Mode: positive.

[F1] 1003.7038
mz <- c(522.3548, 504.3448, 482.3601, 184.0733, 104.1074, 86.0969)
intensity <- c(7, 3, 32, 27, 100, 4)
Unknown. It comes off at 881 s.

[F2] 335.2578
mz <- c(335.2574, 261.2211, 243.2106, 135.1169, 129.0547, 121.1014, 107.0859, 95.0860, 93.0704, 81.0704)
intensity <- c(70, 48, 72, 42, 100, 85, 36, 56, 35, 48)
Tentative composition C21H35O3+. It comes off at 864 s.
Assigned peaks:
  81.0704: C6H9+
  93.0704: C7H9+
  95.0860: C7H11+
  107.0859: C8H11+
  129.0547: C6H9O3+
  135.1169: C10H15+
  243.2106: C18H27+ (C3H8O3 lost)
  261.2211: C18H29O+ (C3H6O2 lost)
  335.2574: precursor

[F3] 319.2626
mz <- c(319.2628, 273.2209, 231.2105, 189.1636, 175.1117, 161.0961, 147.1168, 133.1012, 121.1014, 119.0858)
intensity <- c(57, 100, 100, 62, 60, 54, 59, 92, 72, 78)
Composition C21H35O2+; not identified further. It comes off at 897 s.
Assigned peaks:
  119.0858: C9H11+
  133.1012: C10H13+
  147.1168: C11H15+
  161.0961: C11H13O+
  175.1117: C12H15O+
  189.1636: C14H21+
  231.2105: C17H27+ (C4H8O2 lost)
  319.2628: precursor

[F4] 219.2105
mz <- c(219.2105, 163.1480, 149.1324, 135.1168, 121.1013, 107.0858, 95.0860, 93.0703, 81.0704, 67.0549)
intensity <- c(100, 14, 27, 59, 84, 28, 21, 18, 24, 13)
Composition C16H27+; not identified further. It comes off at 861 s.
Assigned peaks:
  67.0549: C5H7+
  81.0704: C6H9+
  93.0703: C7H9+
  95.0860: C7H11+
  107.0858: C8H11+
  135.1168: C10H15+ (C6H12 lost)
  149.1324: C11H17+ (C5H10 lost)
  163.1480: C12H19+ (C4H8 lost)
  219.2105: precursor

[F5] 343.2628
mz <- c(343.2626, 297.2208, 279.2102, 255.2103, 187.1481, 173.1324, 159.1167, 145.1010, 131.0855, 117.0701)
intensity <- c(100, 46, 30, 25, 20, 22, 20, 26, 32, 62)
Composition C23H35O2+; not identified further. It comes off at 867 s.
Assigned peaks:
  117.0701: C9H9+
  131.0855: C10H11+
  145.1010: C11H13+
  159.1167: C12H15+
  173.1324: C13H17+
  187.1481: C14H19+
  343.2626: precursor

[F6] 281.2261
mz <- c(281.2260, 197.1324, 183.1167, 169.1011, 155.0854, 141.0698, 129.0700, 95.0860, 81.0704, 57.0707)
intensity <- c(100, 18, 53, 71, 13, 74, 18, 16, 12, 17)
Composition C21H29+; not identified further. It comes off at 812 s.
Assigned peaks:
  57.0707: C4H9+
  81.0704: C6H9+
  95.0860: C7H11+
  129.0700: C10H9+
  141.0698: C11H9+
  155.0854: C12H11+
  169.1011: C13H13+
  183.1167: C14H15+ (C7H14 lost)
  197.1324: C15H17+ (C6H12 lost)
  281.2260: precursor

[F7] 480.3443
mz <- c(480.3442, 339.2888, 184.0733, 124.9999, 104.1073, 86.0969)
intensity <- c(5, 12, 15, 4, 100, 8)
C24H51NO6P+; most likely C24H50NO6P as [M+H]+. No structure assigned. Likely class: Glycerophospholipids. It comes off at 854 s.
Assigned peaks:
  86.0969: C5H12N+
  104.1073: C5H14NO+
  124.9999: C2H6O4P+
  184.0733: C5H15NO4P+
  480.3442: precursor

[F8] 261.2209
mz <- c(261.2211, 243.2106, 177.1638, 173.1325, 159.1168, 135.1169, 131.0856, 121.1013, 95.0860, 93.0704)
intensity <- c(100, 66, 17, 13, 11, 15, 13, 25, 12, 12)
Composition C18H29O+; not identified further. It comes off at 864 s.
Assigned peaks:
  93.0704: C7H9+
  95.0860: C7H11+
  131.0856: C10H11+
  135.1169: C10H15+
  159.1168: C12H15+
  173.1325: C13H17+ (C5H12O lost)
  177.1638: C13H21+ (C5H8O lost)
  243.2106: C18H27+ (H2O lost)
  261.2211: precursor

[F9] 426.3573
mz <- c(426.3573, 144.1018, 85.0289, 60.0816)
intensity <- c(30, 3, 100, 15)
Composition C25H48NO4+; not identified further. Likely class: Fatty Acyls. It comes off at 814 s.
Assigned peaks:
  60.0816: C3H10N+
  85.0289: C4H5O2+
  426.3573: precursor

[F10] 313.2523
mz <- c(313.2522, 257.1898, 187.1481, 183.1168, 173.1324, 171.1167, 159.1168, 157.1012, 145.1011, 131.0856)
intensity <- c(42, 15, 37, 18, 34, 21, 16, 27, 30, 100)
Composition C22H33O+; not identified further. It comes off at 831 s.
Assigned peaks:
  131.0856: C10H11+
  145.1011: C11H13+
  157.1012: C12H13+
  159.1168: C12H15+
  171.1167: C13H15+
  173.1324: C13H17+
  183.1168: C14H15+
  187.1481: C14H19+
  257.1898: C18H25O+ (C4H8 lost)
  313.2522: precursor

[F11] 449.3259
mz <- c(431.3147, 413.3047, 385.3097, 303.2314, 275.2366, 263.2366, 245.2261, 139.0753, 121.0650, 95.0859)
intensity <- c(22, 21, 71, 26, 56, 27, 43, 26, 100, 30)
Composition C27H45O5+; not identified further. It comes off at 808 s.
Assigned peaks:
  95.0859: C7H11+
  121.0650: C8H9O+
  139.0753: C8H11O2+
  245.2261: C18H29+

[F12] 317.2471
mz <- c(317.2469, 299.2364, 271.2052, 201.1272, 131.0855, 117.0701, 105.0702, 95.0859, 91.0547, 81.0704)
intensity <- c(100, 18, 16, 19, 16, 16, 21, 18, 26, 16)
Composition C21H33O2+; not identified further. It comes off at 821 s.
Assigned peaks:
  81.0704: C6H9+
  91.0547: C7H7+
  95.0859: C7H11+
  105.0702: C8H9+
  117.0701: C9H9+
  131.0855: C10H11+
  201.1272: C14H17O+
  317.2469: precursor

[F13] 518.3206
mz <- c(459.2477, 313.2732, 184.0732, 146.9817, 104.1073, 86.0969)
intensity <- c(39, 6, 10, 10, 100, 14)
LPC 16:0, C24H50NO7P, [M+Na]+ (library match). Class: lysophosphatidylcholine. It comes off at 838 s.
Assigned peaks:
  86.0969: C5H12N+
  104.1073: C5H14NO+
  146.9817: C2H5NaO4P+

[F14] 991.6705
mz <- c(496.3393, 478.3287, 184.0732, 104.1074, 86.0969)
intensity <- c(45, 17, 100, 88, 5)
Composition C48H101N2O14P2+; not identified further. Likely class: Glycerophospholipids. It comes off at 838 s.
Assigned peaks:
  86.0969: C5H12N+
  104.1074: C5H14NO+
  184.0732: C5H15NO4P+
  478.3287: C28H46O6+•

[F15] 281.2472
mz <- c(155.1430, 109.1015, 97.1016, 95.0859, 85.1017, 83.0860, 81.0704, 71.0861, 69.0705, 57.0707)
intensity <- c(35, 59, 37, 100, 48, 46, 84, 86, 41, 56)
Composition C18H33O2+; not identified further. It comes off at 854 s.
Assigned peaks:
  57.0707: C4H9+
  69.0705: C5H9+
  71.0861: C5H11+
  81.0704: C6H9+
  83.0860: C6H11+
  85.1017: C6H13+
  95.0859: C7H11+
  97.1016: C7H13+
  109.1015: C8H13+
  155.1430: C10H19O+

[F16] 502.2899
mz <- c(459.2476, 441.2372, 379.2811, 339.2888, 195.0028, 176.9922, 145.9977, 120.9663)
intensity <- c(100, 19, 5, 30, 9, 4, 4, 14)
C23H46NO7P, seen as [M+Na]+: LPE 18:1. Class: lysophosphatidylethanolamine. It comes off at 893 s.
Assigned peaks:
  145.9977: C2H6NNaO3P+
  176.9922: C3H7NaO5P+
  195.0028: C3H9NaO6P+
  339.2888: C19H40NaO3+

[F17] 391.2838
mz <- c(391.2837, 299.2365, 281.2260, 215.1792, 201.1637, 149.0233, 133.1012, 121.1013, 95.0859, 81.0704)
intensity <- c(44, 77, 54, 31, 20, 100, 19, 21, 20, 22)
Composition C24H39O4+; not identified further. It comes off at 896 s.
Assigned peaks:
  81.0704: C6H9+
  95.0859: C7H11+
  133.1012: C10H13+
  149.0233: C8H5O3+
  201.1637: C15H21+
  215.1792: C16H23+
  391.2837: precursor

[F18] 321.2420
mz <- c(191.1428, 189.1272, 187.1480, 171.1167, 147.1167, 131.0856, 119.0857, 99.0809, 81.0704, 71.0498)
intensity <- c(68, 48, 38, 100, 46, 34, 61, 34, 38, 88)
Composition C20H33O3+; not identified further. It comes off at 808 s.
Assigned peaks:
  71.0498: C4H7O+
  81.0704: C6H9+
  99.0809: C6H11O+
  119.0857: C9H11+
  131.0856: C10H11+
  147.1167: C11H15+
  171.1167: C13H15+
  187.1480: C14H19+
  189.1272: C13H17O+
  191.1428: C13H19O+

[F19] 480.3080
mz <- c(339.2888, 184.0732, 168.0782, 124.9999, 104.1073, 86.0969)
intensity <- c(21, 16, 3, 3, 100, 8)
Composition C23H47NO7P+; not identified further. Likely class: Glycerophospholipids. It comes off at 851 s.
Assigned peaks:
  86.0969: C5H12N+
  104.1073: C5H14NO+
  184.0732: C5H15NO4P+

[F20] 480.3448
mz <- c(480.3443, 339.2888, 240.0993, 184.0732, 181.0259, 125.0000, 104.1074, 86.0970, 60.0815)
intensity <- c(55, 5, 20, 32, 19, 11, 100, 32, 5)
C24H51NO6P+; most likely C24H50NO6P as [M+H]+. No structure assigned. Likely class: Glycerophospholipids. It comes off at 887 s.
Assigned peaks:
  60.0815: C3H10N+
  86.0970: C5H12N+
  104.1074: C5H14NO+
  125.0000: C2H6O4P+
  181.0259: C5H10O5P+
  184.0732: C5H15NO4P+
  240.0993: C8H19NO5P+
  480.3443: precursor

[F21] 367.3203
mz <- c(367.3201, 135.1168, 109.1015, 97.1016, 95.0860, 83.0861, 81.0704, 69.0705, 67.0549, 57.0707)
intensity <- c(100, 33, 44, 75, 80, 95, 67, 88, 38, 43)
[M+H-H2O]+ of MG 20:1, C23H44O4. It comes off at 897 s.
Assigned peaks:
  57.0707: C4H9+
  67.0549: C5H7+
  69.0705: C5H9+
  81.0704: C6H9+
  83.0861: C6H11+
  95.0860: C7H11+
  97.1016: C7H13+
  109.1015: C8H13+
  135.1168: C10H15+
  367.3201: precursor

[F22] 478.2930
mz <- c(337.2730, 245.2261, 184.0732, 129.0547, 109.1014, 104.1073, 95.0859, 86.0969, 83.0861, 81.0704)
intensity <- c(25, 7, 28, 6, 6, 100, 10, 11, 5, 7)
Composition C23H45NO7P+; not identified further. Likely class: Glycerophospholipids. It comes off at 801 s.
Assigned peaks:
  81.0704: C6H9+
  83.0861: C6H11+
  86.0969: C5H12N+
  95.0859: C7H11+
  104.1073: C5H14NO+
  109.1014: C8H13+
  129.0547: C6H9O3+
  184.0732: C5H15NO4P+
  245.2261: C18H29+

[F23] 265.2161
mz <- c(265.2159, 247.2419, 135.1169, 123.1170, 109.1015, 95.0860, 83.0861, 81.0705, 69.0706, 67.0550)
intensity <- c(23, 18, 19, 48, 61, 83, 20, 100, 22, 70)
Composition C17H29O2+; not identified further. Likely class: Fatty Acyls. It comes off at 834 s.
Assigned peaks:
  67.0550: C5H7+
  69.0706: C5H9+
  81.0705: C6H9+
  83.0861: C6H11+
  95.0860: C7H11+
  109.1015: C8H13+
  123.1170: C9H15+
  135.1169: C10H15+
  265.2159: precursor

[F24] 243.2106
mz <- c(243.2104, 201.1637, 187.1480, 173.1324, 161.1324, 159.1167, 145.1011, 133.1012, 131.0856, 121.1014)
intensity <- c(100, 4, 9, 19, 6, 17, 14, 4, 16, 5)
Composition C18H27+; not identified further. It comes off at 871 s.
Assigned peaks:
  131.0856: C10H11+
  133.1012: C10H13+
  145.1011: C11H13+ (C7H14 lost)
  159.1167: C12H15+ (C6H12 lost)
  161.1324: C12H17+ (C6H10 lost)
  173.1324: C13H17+ (C5H10 lost)
  187.1480: C14H19+ (C4H8 lost)
  201.1637: C15H21+ (C3H6 lost)
  243.2104: precursor

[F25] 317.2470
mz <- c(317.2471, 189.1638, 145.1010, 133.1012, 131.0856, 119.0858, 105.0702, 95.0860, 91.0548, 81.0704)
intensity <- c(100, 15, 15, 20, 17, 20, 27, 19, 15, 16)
Composition C21H33O2+; not identified further. It comes off at 788 s.
Assigned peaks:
  81.0704: C6H9+
  91.0548: C7H7+
  95.0860: C7H11+
  105.0702: C8H9+
  119.0858: C9H11+
  131.0856: C10H11+
  133.1012: C10H13+
  145.1010: C11H13+
  189.1638: C14H21+
  317.2471: precursor

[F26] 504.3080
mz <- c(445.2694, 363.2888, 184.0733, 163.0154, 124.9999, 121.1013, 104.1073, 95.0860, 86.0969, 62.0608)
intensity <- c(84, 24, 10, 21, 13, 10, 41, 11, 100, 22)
Composition C25H47NO7P+; not identified further. Likely class: Glycerophospholipids. It comes off at 877 s.
Assigned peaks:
  62.0608: C2H8NO+
  86.0969: C5H12N+
  95.0860: C7H11+
  104.1073: C5H14NO+
  124.9999: C2H6O4P+
  163.0154: C5H8O4P+
  184.0733: C5H15NO4P+

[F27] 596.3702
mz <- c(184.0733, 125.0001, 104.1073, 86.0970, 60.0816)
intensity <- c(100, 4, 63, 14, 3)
Lipid: LPC 24:6 (C32H54NO7P, [M+H]+). It comes off at 878 s.
Assigned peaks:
  86.0970: C5H12N+
  104.1073: C5H14NO+
  125.0001: C2H6O4P+
  184.0733: C5H15NO4P+

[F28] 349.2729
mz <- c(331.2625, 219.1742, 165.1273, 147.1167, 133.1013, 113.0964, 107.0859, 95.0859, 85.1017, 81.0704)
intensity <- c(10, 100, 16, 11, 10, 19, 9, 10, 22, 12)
Tentative composition C22H37O3+. It comes off at 883 s.
Assigned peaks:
  81.0704: C6H9+
  85.1017: C6H13+
  95.0859: C7H11+
  107.0859: C8H11+
  113.0964: C7H13O+
  133.1013: C10H13+
  147.1167: C11H15+
  165.1273: C11H17O+
  219.1742: C15H23O+

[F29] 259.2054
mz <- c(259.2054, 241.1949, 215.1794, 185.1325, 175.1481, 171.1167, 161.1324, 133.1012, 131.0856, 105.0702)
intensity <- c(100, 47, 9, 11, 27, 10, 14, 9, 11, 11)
Composition C18H27O+; not identified further. Possibly formed in the source. It comes off at 811 s.
Assigned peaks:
  105.0702: C8H9+
  131.0856: C10H11+
  133.1012: C10H13+
  161.1324: C12H17+ (C6H10O lost)
  171.1167: C13H15+ (C5H12O lost)
  175.1481: C13H19+ (C5H8O lost)
  185.1325: C14H17+ (C4H10O lost)
  215.1794: C16H23+ (C2H4O lost)
  241.1949: C18H25+ (H2O lost)
  259.2054: precursor

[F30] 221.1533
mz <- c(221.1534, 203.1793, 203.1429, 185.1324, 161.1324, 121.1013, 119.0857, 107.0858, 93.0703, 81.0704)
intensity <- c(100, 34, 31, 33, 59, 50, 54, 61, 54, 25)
Composition C14H21O2+; not identified further. It comes off at 802 s.
Assigned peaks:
  81.0704: C6H9+
  93.0703: C7H9+
  107.0858: C8H11+
  119.0857: C9H11+
  161.1324: C12H17+ (C2H4O2 lost)
  185.1324: C14H17+ (2 H2O lost)
  203.1429: C14H19O+ (H2O lost)
  221.1534: precursor

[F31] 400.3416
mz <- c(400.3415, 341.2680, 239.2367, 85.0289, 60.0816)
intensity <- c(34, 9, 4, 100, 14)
Composition C23H46NO4+; not identified further. Likely class: Fatty Acyls. It comes off at 791 s.
Assigned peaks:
  60.0816: C3H10N+
  85.0289: C4H5O2+
  400.3415: precursor

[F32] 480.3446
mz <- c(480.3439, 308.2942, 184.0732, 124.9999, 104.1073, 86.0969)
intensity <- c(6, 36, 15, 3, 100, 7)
Composition C24H51NO6P+; not identified further. Likely class: Glycerophospholipids. It comes off at 788 s.
Assigned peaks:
  86.0969: C5H12N+
  104.1073: C5H14NO+
  184.0732: C5H15NO4P+
  480.3439: precursor

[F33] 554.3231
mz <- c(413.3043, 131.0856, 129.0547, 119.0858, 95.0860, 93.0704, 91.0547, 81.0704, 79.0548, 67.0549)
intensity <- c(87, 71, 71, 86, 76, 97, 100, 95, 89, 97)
Composition C29H49NO7P+; not identified further. Likely class: Glycerophospholipids. It comes off at 874 s.
Assigned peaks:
  67.0549: C5H7+
  79.0548: C6H7+
  81.0704: C6H9+
  91.0547: C7H7+
  93.0704: C7H9+
  95.0860: C7H11+
  119.0858: C9H11+
  129.0547: C6H9O3+
  131.0856: C10H11+

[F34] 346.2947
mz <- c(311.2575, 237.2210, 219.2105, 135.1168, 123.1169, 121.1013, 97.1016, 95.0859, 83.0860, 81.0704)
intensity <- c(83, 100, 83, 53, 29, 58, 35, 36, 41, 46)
C19H40NO4+; most likely C19H36O4 as [M+NH4]+. No structure assigned. Likely class: Glycerolipids. It comes off at 870 s.
Assigned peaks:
  81.0704: C6H9+
  83.0860: C6H11+
  95.0859: C7H11+
  97.1016: C7H13+
  123.1169: C9H15+
  135.1168: C10H15+
  219.2105: C16H27+
  237.2210: C16H29O+

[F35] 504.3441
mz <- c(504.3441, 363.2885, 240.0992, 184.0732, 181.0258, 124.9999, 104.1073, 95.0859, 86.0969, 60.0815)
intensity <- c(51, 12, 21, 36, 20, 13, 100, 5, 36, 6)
C26H51NO6P+; most likely C26H50NO6P as [M+H]+. No structure assigned. Likely class: Glycerophospholipids. It comes off at 844 s.
Assigned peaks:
  60.0815: C3H10N+
  86.0969: C5H12N+
  95.0859: C7H11+
  104.1073: C5H14NO+
  124.9999: C2H6O4P+
  181.0258: C5H10O5P+
  184.0732: C5H15NO4P+
  504.3441: precursor

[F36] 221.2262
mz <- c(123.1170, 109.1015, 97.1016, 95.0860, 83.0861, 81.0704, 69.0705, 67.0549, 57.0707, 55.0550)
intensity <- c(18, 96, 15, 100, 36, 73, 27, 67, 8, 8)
Composition C16H29+; not identified further. It comes off at 897 s.
Assigned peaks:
  55.0550: C4H7+
  57.0707: C4H9+
  67.0549: C5H7+
  69.0705: C5H9+
  81.0704: C6H9+
  83.0861: C6H11+
  95.0860: C7H11+
  97.1016: C7H13+
  109.1015: C8H13+
  123.1170: C9H15+ (C7H14 lost)

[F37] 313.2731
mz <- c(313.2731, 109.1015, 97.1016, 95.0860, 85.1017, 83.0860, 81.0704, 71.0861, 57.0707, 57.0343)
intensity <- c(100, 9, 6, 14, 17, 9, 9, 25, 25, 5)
Composition C19H37O3+; not identified further. Likely class: Glycerolipids. It comes off at 851 s.
Assigned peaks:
  57.0343: C3H5O+
  57.0707: C4H9+
  71.0861: C5H11+
  81.0704: C6H9+
  83.0860: C6H11+
  85.1017: C6H13+
  95.0860: C7H11+
  97.1016: C7H13+
  109.1015: C8H13+
  313.2731: precursor

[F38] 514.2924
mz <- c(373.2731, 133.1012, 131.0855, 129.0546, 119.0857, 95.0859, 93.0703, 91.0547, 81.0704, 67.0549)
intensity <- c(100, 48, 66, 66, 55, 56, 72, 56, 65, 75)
Level 4: C26H45NO7P+. It comes off at 788 s.
Assigned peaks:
  67.0549: C5H7+
  81.0704: C6H9+
  91.0547: C7H7+
  93.0703: C7H9+
  95.0859: C7H11+
  119.0857: C9H11+
  129.0546: C6H9O3+
  131.0855: C10H11+
  133.1012: C10H13+

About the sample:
Organism listed for the study: Bathymodiolus antarcticus|1684310
Acquired on: Q Exactive
Preparation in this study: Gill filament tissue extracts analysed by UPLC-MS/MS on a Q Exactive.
Material: gill filament
Title: MetaboLights MTBLS746 - GNPS Spatial metabolomics of in situ, host-microbe interactions (UPLC-MS/MS assay)
